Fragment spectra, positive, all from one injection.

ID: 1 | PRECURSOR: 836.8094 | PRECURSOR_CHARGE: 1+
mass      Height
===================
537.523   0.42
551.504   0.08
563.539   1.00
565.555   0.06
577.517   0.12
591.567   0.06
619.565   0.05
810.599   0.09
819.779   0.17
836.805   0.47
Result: Ion formula C53H106NO5+; adduct and structure open. (p = 0.99). tR 655 s.
Annotated peaks: m/z 537.523 C35H69O3+ | m/z 551.504 C35H67O4+ | m/z 563.539 C37H71O3+ | m/z 565.555 C37H73O3+ | m/z 819.779 C53H103O5+ loss of NH3 | m/z 836.805 C53H106NO5+ precursor

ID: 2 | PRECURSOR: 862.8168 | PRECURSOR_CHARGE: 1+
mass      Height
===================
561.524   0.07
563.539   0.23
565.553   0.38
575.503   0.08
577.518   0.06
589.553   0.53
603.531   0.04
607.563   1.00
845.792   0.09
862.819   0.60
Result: Ion formula probably C55H108NO5+. tR 658 s.
Annotated peaks: m/z 561.524 C37H69O3+ | m/z 563.539 C37H71O3+ | m/z 565.553 C37H73O3+ | m/z 577.518 C37H69O4+ | m/z 589.553 C39H73O3+ | m/z 607.563 C39H75O4+ | m/z 845.792 C55H105O5+ loss of NH3 | m/z 862.819 C55H108NO5+ precursor

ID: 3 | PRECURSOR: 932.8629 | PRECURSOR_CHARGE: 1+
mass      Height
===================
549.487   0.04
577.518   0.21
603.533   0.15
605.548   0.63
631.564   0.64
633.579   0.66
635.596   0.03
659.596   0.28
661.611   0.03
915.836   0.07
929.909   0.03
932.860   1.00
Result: Level 3: TG 56:2 | C59H110O6 | [M+NH4]+. tR 658 s.
Annotated peaks: m/z 549.487 C35H65O4+ | m/z 577.518 C37H69O4+ | m/z 603.533 C39H71O4+ | m/z 605.548 C39H73O4+ | m/z 631.564 C41H75O4+ | m/z 633.579 C41H77O4+ | m/z 635.596 C41H79O4+ | m/z 659.596 C43H79O4+ | m/z 661.611 C43H81O4+ | m/z 915.836 C59H111O6+ loss of NH3 | m/z 932.860 C59H114NO6+ precursor

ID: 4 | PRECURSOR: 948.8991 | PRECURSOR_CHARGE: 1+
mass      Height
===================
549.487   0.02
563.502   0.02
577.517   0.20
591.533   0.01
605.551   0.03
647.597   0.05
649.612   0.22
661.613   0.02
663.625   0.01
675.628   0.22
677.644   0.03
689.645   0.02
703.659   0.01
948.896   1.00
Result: Level 3: TG 57:1 | C60H114O6 | [M+NH4]+. tR 682 s.
Annotated peaks: m/z 549.487 C35H65O4+ | m/z 563.502 C36H67O4+ | m/z 577.517 C37H69O4+ | m/z 591.533 C38H71O4+ | m/z 605.551 C39H73O4+ | m/z 647.597 C42H79O4+ | m/z 649.612 C42H81O4+ | m/z 661.613 C43H81O4+ | m/z 663.625 C43H83O4+ | m/z 675.628 C44H83O4+ | m/z 677.644 C44H85O4+ | m/z 689.645 C45H85O4+ | m/z 703.659 C46H87O4+ | m/z 948.896 C60H118NO6+ precursor

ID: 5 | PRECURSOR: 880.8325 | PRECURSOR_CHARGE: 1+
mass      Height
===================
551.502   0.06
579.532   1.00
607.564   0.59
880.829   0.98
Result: Lipid: TG 52:0 (C55H106O6, [M+NH4]+). tR 659 s.
Annotated peaks: m/z 551.502 C35H67O4+ | m/z 579.532 C37H71O4+ | m/z 607.564 C39H75O4+ | m/z 880.829 C55H110NO6+ precursor

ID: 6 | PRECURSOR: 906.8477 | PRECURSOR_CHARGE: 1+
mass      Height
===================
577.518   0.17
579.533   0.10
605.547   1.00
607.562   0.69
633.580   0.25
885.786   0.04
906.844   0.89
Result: triacylglycerol; TG 54:1; C57H108O6; [M+NH4]+. tR 660 s.
Annotated peaks: m/z 577.518 C37H69O4+ | m/z 579.533 C37H71O4+ | m/z 605.547 C39H73O4+ | m/z 633.580 C41H77O4+ | m/z 906.844 C57H112NO6+ precursor

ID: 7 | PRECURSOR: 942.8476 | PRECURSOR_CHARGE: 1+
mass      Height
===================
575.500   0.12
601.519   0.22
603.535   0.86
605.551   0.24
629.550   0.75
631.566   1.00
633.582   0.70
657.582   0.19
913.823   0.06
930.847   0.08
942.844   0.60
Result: triacylglycerol; TG 57:4; C60H108O6; [M+NH4]+. Only the total of carbons and double bonds is known. tR 648 s.
Annotated peaks: m/z 575.500 C37H67O4+ | m/z 601.519 C39H69O4+ | m/z 603.535 C39H71O4+ | m/z 605.551 C39H73O4+ | m/z 629.550 C41H73O4+ | m/z 631.566 C41H75O4+ | m/z 633.582 C41H77O4+ | m/z 657.582 C43H77O4+ | m/z 913.823 C59H109O6+ loss of CH3N | m/z 942.844 C60H112NO6+ precursor

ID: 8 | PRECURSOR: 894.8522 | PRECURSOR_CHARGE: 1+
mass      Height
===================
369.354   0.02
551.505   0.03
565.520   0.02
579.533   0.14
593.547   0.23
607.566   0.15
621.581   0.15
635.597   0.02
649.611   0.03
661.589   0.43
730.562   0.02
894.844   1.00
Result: Level 3: TG 53:0 | C56H108O6 | [M+NH4]+. Only the total of carbons and double bonds is known. tR 668 s.
Annotated peaks: m/z 551.505 C35H67O4+ | m/z 565.520 C36H69O4+ | m/z 579.533 C37H71O4+ | m/z 593.547 C38H73O4+ | m/z 607.566 C39H75O4+ | m/z 621.581 C40H77O4+ | m/z 635.597 C41H79O4+ | m/z 649.611 C42H81O4+ | m/z 894.844 C56H112NO6+ precursor

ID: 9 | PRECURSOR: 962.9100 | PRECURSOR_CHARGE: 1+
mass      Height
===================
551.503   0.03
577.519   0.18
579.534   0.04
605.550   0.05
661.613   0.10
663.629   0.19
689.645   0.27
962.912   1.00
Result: Level 3: TG 58:1 | C61H116O6 | [M+NH4]+. tR 688 s.
Annotated peaks: m/z 551.503 C35H67O4+ | m/z 577.519 C37H69O4+ | m/z 579.534 C37H71O4+ | m/z 605.550 C39H73O4+ | m/z 661.613 C43H81O4+ | m/z 663.629 C43H83O4+ | m/z 689.645 C45H85O4+ | m/z 962.912 C61H120NO6+ precursor

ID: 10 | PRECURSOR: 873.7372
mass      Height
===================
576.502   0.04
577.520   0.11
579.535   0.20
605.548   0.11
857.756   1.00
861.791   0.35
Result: No annotation. tR 647 s.

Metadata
Species: Rattus norvegicus
Study design: Rats received bilateral rotator cuff tears of the supraspinatus muscle. Muscle lipidomes were profiled at 0, 10, 30 and 60 days after surgery to follow changes over time.
Preparation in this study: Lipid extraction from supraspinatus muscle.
Sample metadata: setting: left shoulder; material: supraspinatus muscle; time: 30 days after surgery; health: rotator cuff tear
Dataset: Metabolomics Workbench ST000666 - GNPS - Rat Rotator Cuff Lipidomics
